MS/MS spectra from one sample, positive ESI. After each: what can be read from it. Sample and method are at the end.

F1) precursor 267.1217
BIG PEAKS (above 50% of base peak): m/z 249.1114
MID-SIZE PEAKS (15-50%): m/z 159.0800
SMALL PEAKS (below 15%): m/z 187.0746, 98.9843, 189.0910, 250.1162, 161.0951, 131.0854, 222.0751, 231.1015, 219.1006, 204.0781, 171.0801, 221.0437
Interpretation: Ion C14H19O5+, likely [M+H]+ of C14H18O5; structure open. RT = 7.8 min.
Peaks: 131.0854 C10H11+; 159.0800 C11H11O+; 161.0951 C11H13O+; 171.0801 C12H11O+ (C2H8O4 lost); 187.0746 C12H11O2+ (C2H8O3 lost); 189.0910 C12H13O2+ (C2H6O3 lost); 219.1006 C13H15O3+ (CH4O2 lost); 231.1015 C14H15O3+ (2 H2O lost); 249.1114 C14H17O4+ (H2O lost)

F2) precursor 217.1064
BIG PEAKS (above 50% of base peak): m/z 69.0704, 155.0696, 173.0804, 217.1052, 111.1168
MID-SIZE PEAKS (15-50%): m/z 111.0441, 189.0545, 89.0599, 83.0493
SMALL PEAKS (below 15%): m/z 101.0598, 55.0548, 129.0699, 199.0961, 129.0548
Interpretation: Not annotated. RT = 7.5 min

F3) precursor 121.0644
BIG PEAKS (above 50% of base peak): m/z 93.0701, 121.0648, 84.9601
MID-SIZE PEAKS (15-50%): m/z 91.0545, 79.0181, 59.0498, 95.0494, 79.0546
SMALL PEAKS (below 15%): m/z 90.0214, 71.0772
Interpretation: Ion formula C8H9O+; adduct and structure open. RT = 7.4 min.
Peaks: 79.0181 C5H3O+ (C3H6 lost); 79.0546 C6H7+ (C2H2O lost); 91.0545 C7H7+ (CH2O lost); 93.0701 C7H9+ (CO lost); 95.0494 C6H7O+ (C2H2 lost); 121.0648 C8H9O+ precursor

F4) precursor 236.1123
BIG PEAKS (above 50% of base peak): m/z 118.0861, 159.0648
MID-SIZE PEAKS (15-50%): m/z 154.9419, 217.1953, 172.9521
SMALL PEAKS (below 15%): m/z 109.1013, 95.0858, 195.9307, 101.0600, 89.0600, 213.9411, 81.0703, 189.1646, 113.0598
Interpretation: Ion formula C9H18NO6+; adduct and structure open. RT = 2.8 min.
Peaks: 81.0703 C6H9+; 89.0600 C4H9O2+; 95.0858 C7H11+; 101.0600 C5H9O2+; 109.1013 C8H13+; 113.0598 C6H9O2+; 159.0648 C7H11O4+ (C2H7NO2 lost)

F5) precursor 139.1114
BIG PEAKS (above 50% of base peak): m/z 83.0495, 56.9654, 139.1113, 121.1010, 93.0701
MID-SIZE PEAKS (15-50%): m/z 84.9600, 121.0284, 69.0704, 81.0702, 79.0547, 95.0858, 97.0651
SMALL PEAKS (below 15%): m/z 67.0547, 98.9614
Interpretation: Ion formula C9H15O+; adduct and structure open. RT = 7.2 min.
Ranked candidates for C9H14O [M+H]+: Trans,cis-2,6-Nonadienal, CCC=CCCC=CC=O: 0.14; 7-methyloct-6-en-1-yn-3-ol, C#CC(O)CCC=C(C)C: 0.05; CC(C)C1C=CC(=O)CC1: 0.05; none of these: 0.76
Peaks: 67.0547 C5H7+ (C4H8O lost); 69.0704 C5H9+ (C4H6O lost); 79.0547 C6H7+ (C3H8O lost); 81.0702 C6H9+ (C3H6O lost); 83.0495 C5H7O+ (C4H8 lost); 93.0701 C7H9+ (C2H6O lost); 95.0858 C7H11+ (C2H4O lost); 97.0651 C6H9O+ (C3H6 lost); 121.1010 C9H13+ (H2O lost); 139.1113 C9H15O+ precursor

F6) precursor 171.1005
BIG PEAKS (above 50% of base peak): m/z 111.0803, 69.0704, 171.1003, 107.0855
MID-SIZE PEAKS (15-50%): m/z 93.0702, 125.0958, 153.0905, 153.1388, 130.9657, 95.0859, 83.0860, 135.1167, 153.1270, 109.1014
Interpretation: Ion C9H15O3+, likely [M+H]+ of C9H14O3; structure open. RT = 6.7 min.
Ranked candidates for C9H14O3 [M+H]+: 4-hydroxybut-2-enyl 2-methylbut-2-enoate, CC=C(C)C(=O)OCC=CCO: 0.18; [(Z)-hex-2-enyl] 2-oxopropanoate, CCCC=CCOC(=O)C(C)=O: 0.04; none of these: 0.78
Peaks: 69.0704 C5H9+; 83.0860 C6H11+ (C3H4O3 lost); 93.0702 C7H9+ (C2H6O3 lost); 95.0859 C7H11+ (C2H4O3 lost); 107.0855 C8H11+ (CH2O2 + H2O lost); 109.1014 C8H13+ (CH2O3 lost); 111.0803 C7H11O+ (C2H4O2 lost); 125.0958 C8H13O+ (CH2O2 lost); 153.0905 C9H13O2+ (H2O lost); 171.1003 C9H15O3+ precursor

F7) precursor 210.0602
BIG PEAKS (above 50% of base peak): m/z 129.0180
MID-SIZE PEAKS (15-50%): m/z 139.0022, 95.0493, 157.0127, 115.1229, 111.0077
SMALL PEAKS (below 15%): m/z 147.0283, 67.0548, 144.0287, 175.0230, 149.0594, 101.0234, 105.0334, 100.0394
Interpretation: Ion C6H12NO7+, likely [M+NH4]+ of C6H8O7; structure open. RT = 2.6 min.
Ranked candidates for C6H8O7 [M+NH4]+: 4,5-dehydro-glucuronic acid, O=C(O)C1=C(O)C(O)C(O)C(O)O1: 0.07; Citric acid, O=C(O)CC(O)(CC(=O)O)C(=O)O: 0.07; 5-dehydro-4-deoxy-glucaric acid, O=C(O)C(=O)CC(O)C(O)C(=O)O: 0.06; Isocitric acid, O=C(O)CC(C(=O)O)C(O)C(=O)O: 0.06; Glucaro-1,4-lactone, O=C1OC(C(O)C(=O)O)C(O)C1O: 0.03; none of these: 0.71
Peaks: 67.0548 C5H7+; 101.0234 C4H5O3+; 111.0077 C5H3O3+ (CH9NO4 lost); 129.0180 C5H5O4+ (CH7NO3 lost); 147.0283 C5H7O5+ (CH5NO2 lost); 157.0127 C6H5O5+ (2 H2O + NH3 lost); 175.0230 C6H7O6+ (H2O + NH3 lost)

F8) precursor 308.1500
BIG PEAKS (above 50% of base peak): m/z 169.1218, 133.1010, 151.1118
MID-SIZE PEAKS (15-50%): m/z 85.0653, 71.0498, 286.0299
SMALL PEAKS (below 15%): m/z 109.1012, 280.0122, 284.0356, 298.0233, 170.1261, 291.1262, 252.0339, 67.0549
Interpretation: Ion formula C13H26NO5S+; adduct and structure open. Likely class: Carboxylic acids and derivatives. RT = 7.4 min.
Peaks: 67.0549 C5H7+; 71.0498 C4H7O+; 85.0653 C5H9O+; 109.1012 C8H13+; 133.1010 C10H13+; 151.1118 C10H15O+; 169.1218 C10H17O2+; 291.1262 C13H23O5S+ (NH3 lost)

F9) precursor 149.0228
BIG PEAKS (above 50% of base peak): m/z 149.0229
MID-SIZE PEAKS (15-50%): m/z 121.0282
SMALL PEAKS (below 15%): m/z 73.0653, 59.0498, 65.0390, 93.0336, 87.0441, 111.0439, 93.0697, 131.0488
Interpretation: Ion formula C8H5O3+; adduct and structure open. RT = 8.0 min.
Peaks: 65.0390 C5H5+ (C3O3 lost); 93.0336 C6H5O+ (C2O2 lost); 121.0282 C7H5O2+ (CO lost); 149.0229 C8H5O3+ precursor

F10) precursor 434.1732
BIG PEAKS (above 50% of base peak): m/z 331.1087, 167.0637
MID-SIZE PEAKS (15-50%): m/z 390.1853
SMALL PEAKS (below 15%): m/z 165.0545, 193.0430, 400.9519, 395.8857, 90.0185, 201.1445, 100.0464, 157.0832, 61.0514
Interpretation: Not annotated. RT = 7.0 min

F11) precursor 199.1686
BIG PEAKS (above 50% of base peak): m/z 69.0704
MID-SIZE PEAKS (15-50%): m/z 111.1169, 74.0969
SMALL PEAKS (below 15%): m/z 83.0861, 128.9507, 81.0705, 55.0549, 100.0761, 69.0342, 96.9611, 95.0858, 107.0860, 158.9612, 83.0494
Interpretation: Ion formula C12H23O2+; adduct and structure open. RT = 4.2 min.
Peaks: 55.0549 C4H7+; 69.0342 C4H5O+; 69.0704 C5H9+; 81.0705 C6H9+; 83.0861 C6H11+; 111.1169 C8H15+ (C4H8O2 lost)

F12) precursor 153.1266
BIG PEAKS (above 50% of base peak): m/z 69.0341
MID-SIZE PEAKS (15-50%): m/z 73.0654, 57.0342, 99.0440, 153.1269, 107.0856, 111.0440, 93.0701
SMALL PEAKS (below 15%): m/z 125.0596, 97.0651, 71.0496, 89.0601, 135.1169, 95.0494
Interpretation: Ion formula C10H17O+; adduct and structure open. RT = 7.5 min.
Peaks: 57.0342 C3H5O+ (C7H12 lost); 69.0341 C4H5O+ (C6H12 lost); 71.0496 C4H7O+ (C6H10 lost); 73.0654 C4H9O+ (C6H8 lost); 93.0701 C7H9+ (C3H8O lost); 95.0494 C6H7O+ (C4H10 lost); 97.0651 C6H9O+ (C4H8 lost); 107.0856 C8H11+ (C2H6O lost); 135.1169 C10H15+ (H2O lost); 153.1269 C10H17O+ precursor

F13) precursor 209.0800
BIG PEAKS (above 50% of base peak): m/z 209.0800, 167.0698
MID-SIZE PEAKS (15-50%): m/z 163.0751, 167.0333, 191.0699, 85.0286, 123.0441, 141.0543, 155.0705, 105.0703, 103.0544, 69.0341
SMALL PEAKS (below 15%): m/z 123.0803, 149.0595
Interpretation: Ion formula C11H13O4+; adduct and structure open. RT = 7.4 min.
Peaks: 69.0341 C4H5O+; 85.0286 C4H5O2+; 103.0544 C8H7+; 105.0703 C8H9+; 123.0441 C7H7O2+ (C4H6O2 lost); 123.0803 C8H11O+ (C3H2O3 lost); 141.0543 C7H9O3+ (C4H4O lost); 149.0595 C9H9O2+ (C2H4O2 lost); 155.0705 C8H11O3+ (C3H2O lost); 163.0751 C10H11O2+ (CH2O2 lost); 167.0333 C8H7O4+ (C3H6 lost); 167.0698 C9H11O3+ (C2H2O lost); 191.0699 C11H11O3+ (H2O lost); 209.0800 C11H13O4+ precursor

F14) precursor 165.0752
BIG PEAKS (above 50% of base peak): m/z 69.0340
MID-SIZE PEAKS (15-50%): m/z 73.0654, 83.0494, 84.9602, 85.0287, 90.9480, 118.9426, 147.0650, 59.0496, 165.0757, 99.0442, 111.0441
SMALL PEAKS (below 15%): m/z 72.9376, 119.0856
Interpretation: Ion formula C6H13O5+; adduct and structure open. RT = 3.3 min.
Peaks: 59.0496 C3H7O+; 69.0340 C4H5O+ (C2H8O4 lost); 73.0654 C4H9O+ (C2H4O4 lost); 83.0494 C5H7O+ (CH6O4 lost); 85.0287 C4H5O2+ (C2H8O3 lost); 99.0442 C5H7O2+ (CH6O3 lost); 111.0441 C6H7O2+ (3 H2O lost); 147.0650 C6H11O4+ (H2O lost); 165.0757 C6H13O5+ precursor

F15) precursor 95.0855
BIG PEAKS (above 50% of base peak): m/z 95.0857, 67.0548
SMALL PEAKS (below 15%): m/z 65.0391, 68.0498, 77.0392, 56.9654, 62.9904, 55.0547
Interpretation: Ion formula C7H11+; adduct and structure open. RT = 3.5 min.
Peaks: 55.0547 C4H7+ (C3H4 lost); 65.0391 C5H5+ (C2H6 lost); 67.0548 C5H7+ (C2H4 lost); 95.0857 C7H11+ precursor

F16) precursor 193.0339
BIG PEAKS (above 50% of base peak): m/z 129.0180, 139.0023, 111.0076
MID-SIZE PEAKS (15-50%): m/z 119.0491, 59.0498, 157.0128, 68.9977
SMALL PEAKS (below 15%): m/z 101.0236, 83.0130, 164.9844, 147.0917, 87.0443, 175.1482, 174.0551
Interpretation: Ion C6H9O7+, likely [M+H]+ of C6H8O7; structure open. Likely class: Carboxylic acids and derivatives. RT = 2.7 min.
Ranked candidates for C6H8O7 [M+H]+: Citric acid, O=C(O)CC(O)(CC(=O)O)C(=O)O: 0.43; 2,3,4,5-tetrahydroxy-6-oxohex-2-enoic acid, O=CC(O)C(O)C(O)=C(O)C(=O)O: 0.17; 2-[(3R)-3,5,5-trihydroxy-2-oxooxolan-3-yl]acetic acid, O=C(O)CC1(O)CC(O)(O)OC1=O: 0.05; 3,5,6-trihydroxy-4-oxooxane-2-carboxylic acid, O=C1C(O)C(O)OC(C(=O)O)C1O: 0.05; none of these: 0.30
Peaks: 59.0498 C3H7O+; 68.9977 C3HO2+; 83.0130 C4H3O2+; 87.0443 C4H7O2+; 101.0236 C4H5O3+ (C2H4O4 lost); 111.0076 C5H3O3+ (CH6O4 lost); 129.0180 C5H5O4+ (CH2O2 + H2O lost); 157.0128 C6H5O5+ (2 H2O lost)

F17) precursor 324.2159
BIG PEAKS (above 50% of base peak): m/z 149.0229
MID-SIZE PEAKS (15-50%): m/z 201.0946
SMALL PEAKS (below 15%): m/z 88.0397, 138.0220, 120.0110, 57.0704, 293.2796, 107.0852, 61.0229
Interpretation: Ion formula C18H30NO4+; adduct and structure open. Likely class: Benzene and substituted derivatives. RT = 3.5 min.
Peaks: 57.0704 C4H9+; 107.0852 C8H11+; 149.0229 C8H5O3+

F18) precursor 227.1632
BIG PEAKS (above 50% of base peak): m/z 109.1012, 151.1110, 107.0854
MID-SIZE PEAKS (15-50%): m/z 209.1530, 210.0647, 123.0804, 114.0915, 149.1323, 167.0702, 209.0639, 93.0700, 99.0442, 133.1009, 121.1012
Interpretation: Ion C13H23O3+, likely [M+H]+ of C13H22O3; structure open. RT = 7.7 min.
Peaks: 93.0700 C7H9+; 99.0442 C5H7O2+; 107.0854 C8H11+; 109.1012 C8H13+; 121.1012 C9H13+; 123.0804 C8H11O+; 133.1009 C10H13+ (C3H10O3 lost); 149.1323 C11H17+ (C2H6O3 lost); 151.1110 C10H15O+ (C3H8O2 lost); 209.1530 C13H21O2+ (H2O lost)

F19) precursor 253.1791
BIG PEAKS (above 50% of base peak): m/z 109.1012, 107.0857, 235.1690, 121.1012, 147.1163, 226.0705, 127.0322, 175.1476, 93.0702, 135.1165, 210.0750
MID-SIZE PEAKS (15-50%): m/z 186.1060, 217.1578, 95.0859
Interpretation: Ion C15H25O3+, likely [M+H]+ of C15H24O3; structure open. RT = 7.9 min.
Peaks: 93.0702 C7H9+; 95.0859 C7H11+; 107.0857 C8H11+; 109.1012 C8H13+; 121.1012 C9H13+; 135.1165 C10H15+; 147.1163 C11H15+; 175.1476 C13H19+ (C2H6O3 lost); 217.1578 C15H21O+ (2 H2O lost); 235.1690 C15H23O2+ (H2O lost)

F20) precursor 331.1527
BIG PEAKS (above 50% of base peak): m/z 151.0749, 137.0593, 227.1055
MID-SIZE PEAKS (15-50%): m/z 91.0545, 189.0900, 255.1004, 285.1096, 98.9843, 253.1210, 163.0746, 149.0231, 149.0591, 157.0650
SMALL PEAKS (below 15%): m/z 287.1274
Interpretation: Ion C19H23O5+, likely [M+H]+ of C19H22O5; structure open. RT = 8.1 min.
Peaks: 91.0545 C7H7+; 137.0593 C8H9O2+; 149.0231 C8H5O3+; 149.0591 C9H9O2+; 151.0749 C9H11O2+; 157.0650 C11H9O+; 163.0746 C10H11O2+; 189.0900 C12H13O2+; 227.1055 C15H15O2+; 253.1210 C17H17O2+ (C2H6O3 lost); 255.1004 C16H15O3+ (C3H8O2 lost); 287.1274 C17H19O4+ (C2H4O lost)

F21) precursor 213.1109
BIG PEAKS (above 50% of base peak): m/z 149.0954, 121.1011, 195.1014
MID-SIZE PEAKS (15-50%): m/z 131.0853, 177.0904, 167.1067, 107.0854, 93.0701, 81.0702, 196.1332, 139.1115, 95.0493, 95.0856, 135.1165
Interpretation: Ion formula C11H17O4+; adduct and structure open. RT = 7.8 min.
Peaks: 81.0702 C6H9+; 93.0701 C7H9+; 95.0493 C6H7O+; 95.0856 C7H11+; 107.0854 C8H11+; 121.1011 C9H13+ (C2H4O4 lost); 131.0853 C10H11+ (CH6O4 lost); 135.1165 C10H15+ (CH2O4 lost); 139.1115 C9H15O+ (C2H2O3 lost); 149.0954 C10H13O+ (CH2O2 + H2O lost); 167.1067 C10H15O2+ (CH2O2 lost); 177.0904 C11H13O2+ (2 H2O lost); 195.1014 C11H15O3+ (H2O lost)

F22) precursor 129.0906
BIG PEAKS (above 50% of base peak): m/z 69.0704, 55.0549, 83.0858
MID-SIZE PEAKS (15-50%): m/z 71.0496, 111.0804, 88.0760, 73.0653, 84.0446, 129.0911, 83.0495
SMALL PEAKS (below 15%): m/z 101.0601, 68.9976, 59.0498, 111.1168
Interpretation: Ion C7H13O2+, likely [M+H]+ of C7H12O2; structure open. RT = 6.8 min.
Peaks: 55.0549 C4H7+ (C3H6O2 lost); 59.0498 C3H7O+ (C4H6O lost); 69.0704 C5H9+ (C2H4O2 lost); 71.0496 C4H7O+ (C3H6O lost); 73.0653 C4H9O+ (C3H4O lost); 83.0495 C5H7O+ (C2H6O lost); 83.0858 C6H11+ (CH2O2 lost); 101.0601 C5H9O2+ (C2H4 lost); 111.0804 C7H11O+ (H2O lost); 129.0911 C7H13O2+ precursor

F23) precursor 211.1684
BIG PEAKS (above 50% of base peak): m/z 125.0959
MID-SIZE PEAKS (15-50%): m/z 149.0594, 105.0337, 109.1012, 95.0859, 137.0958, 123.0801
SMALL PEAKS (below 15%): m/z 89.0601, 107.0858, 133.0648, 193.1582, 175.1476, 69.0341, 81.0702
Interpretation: Ion C13H23O2+, likely [M+H]+ of C13H22O2; structure open. RT = 7.3 min.
Peaks: 69.0341 C4H5O+; 81.0702 C6H9+; 95.0859 C7H11+; 107.0858 C8H11+; 109.1012 C8H13+; 123.0801 C8H11O+ (C5H12O lost); 125.0959 C8H13O+ (C5H10O lost); 137.0958 C9H13O+ (C4H10O lost); 175.1476 C13H19+ (2 H2O lost); 193.1582 C13H21O+ (H2O lost)

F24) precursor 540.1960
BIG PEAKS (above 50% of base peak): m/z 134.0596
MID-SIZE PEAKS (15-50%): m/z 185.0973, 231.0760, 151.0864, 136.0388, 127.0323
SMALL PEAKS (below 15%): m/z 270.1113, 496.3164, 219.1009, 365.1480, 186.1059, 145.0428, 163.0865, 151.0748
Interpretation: Not annotated. RT = 7.7 min

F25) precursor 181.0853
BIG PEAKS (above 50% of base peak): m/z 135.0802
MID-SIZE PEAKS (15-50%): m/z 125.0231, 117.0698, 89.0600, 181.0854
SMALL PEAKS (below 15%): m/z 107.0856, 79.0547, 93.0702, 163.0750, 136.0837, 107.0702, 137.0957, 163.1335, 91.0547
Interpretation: Ion formula C10H13O3+; adduct and structure open. RT = 7.9 min.
Peaks: 79.0547 C6H7+; 89.0600 C4H9O2+ (C6H4O lost); 93.0702 C7H9+ (C3H4O3 lost); 107.0856 C8H11+ (C2H2O3 lost); 117.0698 C9H9+ (CH2O2 + H2O lost); 125.0231 C6H5O3+ (C4H8 lost); 135.0802 C9H11O+ (CH2O2 lost); 137.0957 C9H13O+ (CO2 lost); 163.0750 C10H11O2+ (H2O lost); 181.0854 C10H13O3+ precursor

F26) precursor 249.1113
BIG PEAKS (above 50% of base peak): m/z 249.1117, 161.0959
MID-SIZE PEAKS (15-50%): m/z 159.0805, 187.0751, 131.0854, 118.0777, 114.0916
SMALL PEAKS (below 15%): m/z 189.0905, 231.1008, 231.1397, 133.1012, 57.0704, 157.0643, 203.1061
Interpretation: Ion formula C14H17O4+; adduct and structure open. RT = 7.7 min.
Peaks: 57.0704 C4H9+; 118.0777 C9H10+•; 131.0854 C10H11+; 133.1012 C10H13+; 157.0643 C11H9O+ (C3H8O3 lost); 159.0805 C11H11O+ (C3H6O3 lost); 161.0959 C11H13O+ (C3H4O3 lost); 187.0751 C12H11O2+ (C2H6O2 lost); 189.0905 C12H13O2+ (C2H4O2 lost); 203.1061 C13H15O2+ (CH2O2 lost); 231.1008 C14H15O3+ (H2O lost); 249.1117 C14H17O4+ precursor

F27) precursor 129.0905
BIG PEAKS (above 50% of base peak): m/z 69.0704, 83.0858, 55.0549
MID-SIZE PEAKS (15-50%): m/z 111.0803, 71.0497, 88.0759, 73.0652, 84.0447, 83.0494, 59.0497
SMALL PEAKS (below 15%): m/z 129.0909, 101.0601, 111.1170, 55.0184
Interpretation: Ion C7H13O2+, likely [M+H]+ of C7H12O2; structure open. RT = 7.2 min.
Peaks: 55.0184 C3H3O+ (C4H10O lost); 55.0549 C4H7+ (C3H6O2 lost); 59.0497 C3H7O+ (C4H6O lost); 69.0704 C5H9+ (C2H4O2 lost); 71.0497 C4H7O+ (C3H6O lost); 73.0652 C4H9O+ (C3H4O lost); 83.0494 C5H7O+ (C2H6O lost); 83.0858 C6H11+ (CH2O2 lost); 101.0601 C5H9O2+ (C2H4 lost); 111.0803 C7H11O+ (H2O lost); 129.0909 C7H13O2+ precursor

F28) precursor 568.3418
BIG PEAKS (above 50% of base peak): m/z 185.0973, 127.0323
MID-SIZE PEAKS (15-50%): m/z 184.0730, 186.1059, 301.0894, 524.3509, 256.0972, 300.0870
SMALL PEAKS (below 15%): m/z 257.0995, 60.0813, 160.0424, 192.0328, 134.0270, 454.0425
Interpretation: Unassigned. RT = 7.9 min

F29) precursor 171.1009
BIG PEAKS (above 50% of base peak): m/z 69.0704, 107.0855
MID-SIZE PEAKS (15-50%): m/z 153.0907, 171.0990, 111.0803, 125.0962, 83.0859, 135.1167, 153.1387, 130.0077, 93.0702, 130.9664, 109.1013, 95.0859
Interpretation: Ion formula C9H15O3+; adduct and structure open. RT = 7.1 min.
Peaks: 69.0704 C5H9+; 83.0859 C6H11+ (C3H4O3 lost); 93.0702 C7H9+ (C2H6O3 lost); 95.0859 C7H11+ (C2H4O3 lost); 107.0855 C8H11+ (CH2O2 + H2O lost); 109.1013 C8H13+ (CH2O3 lost); 111.0803 C7H11O+ (C2H4O2 lost); 125.0962 C8H13O+ (CH2O2 lost); 153.0907 C9H13O2+ (H2O lost)

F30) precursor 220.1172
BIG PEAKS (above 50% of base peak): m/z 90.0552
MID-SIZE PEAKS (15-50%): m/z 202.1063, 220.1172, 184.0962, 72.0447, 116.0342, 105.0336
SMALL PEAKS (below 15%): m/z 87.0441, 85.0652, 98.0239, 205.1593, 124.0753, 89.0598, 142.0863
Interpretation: pantothenic acid, C9H17NO5, [M+H]+, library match (level 2). SMILES CC(C)(CO)C(O)C(=O)NCCC(=O)O. Belongs to Organic oxygen compounds / Organooxygen compounds. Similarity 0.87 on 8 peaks. RT = 2.5 min.
Peaks: 72.0447 C3H6NO+; 90.0552 C3H8NO2+; 98.0239 C4H4NO2+; 116.0342 C4H6NO3+ from *C(=O)NCCC(=O)O; 124.0753 C7H10NO+ (C2H8O4 lost); 184.0962 C9H14NO3+ (2 H2O lost); 202.1063 C9H16NO4+ (H2O lost); 220.1172 C9H18NO5+ precursor

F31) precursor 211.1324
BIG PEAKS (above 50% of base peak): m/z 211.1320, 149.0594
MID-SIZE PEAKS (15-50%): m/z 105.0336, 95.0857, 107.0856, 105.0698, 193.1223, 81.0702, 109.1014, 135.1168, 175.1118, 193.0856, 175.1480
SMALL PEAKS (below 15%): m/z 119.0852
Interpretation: Ion formula C12H19O3+; adduct and structure open. RT = 8.1 min.
Peaks: 81.0702 C6H9+; 95.0857 C7H11+; 105.0336 C7H5O+; 105.0698 C8H9+; 107.0856 C8H11+; 109.1014 C8H13+; 119.0852 C9H11+ (C3H8O3 lost); 135.1168 C10H15+ (C2H4O3 lost); 149.0594 C9H9O2+ (C3H10O lost); 175.1118 C12H15O+ (2 H2O lost); 193.1223 C12H17O2+ (H2O lost); 211.1320 C12H19O3+ precursor

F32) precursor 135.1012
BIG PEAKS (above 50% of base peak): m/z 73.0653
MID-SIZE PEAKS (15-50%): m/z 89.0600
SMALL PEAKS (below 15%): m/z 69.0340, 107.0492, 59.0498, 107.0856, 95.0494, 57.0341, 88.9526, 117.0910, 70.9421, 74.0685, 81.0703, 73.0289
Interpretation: Ion formula C6H15O3+; adduct and structure open. Likely class: Organooxygen compounds. RT = 6.3 min.
Peaks: 57.0341 C3H5O+ (C3H10O2 lost); 59.0498 C3H7O+ (C3H8O2 lost); 69.0340 C4H5O+ (C2H10O2 lost); 73.0653 C4H9O+ (C2H6O2 lost); 89.0600 C4H9O2+ (C2H6O lost)

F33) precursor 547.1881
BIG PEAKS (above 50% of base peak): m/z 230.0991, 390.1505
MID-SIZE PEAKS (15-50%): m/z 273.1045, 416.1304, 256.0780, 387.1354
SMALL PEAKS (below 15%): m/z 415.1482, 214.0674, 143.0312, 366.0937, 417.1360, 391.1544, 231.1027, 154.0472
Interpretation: Not annotated. RT = 7.8 min

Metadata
Listed for the study as a whole: Bacteria, Fungi
Instrument: Q Exactive Plus
Sample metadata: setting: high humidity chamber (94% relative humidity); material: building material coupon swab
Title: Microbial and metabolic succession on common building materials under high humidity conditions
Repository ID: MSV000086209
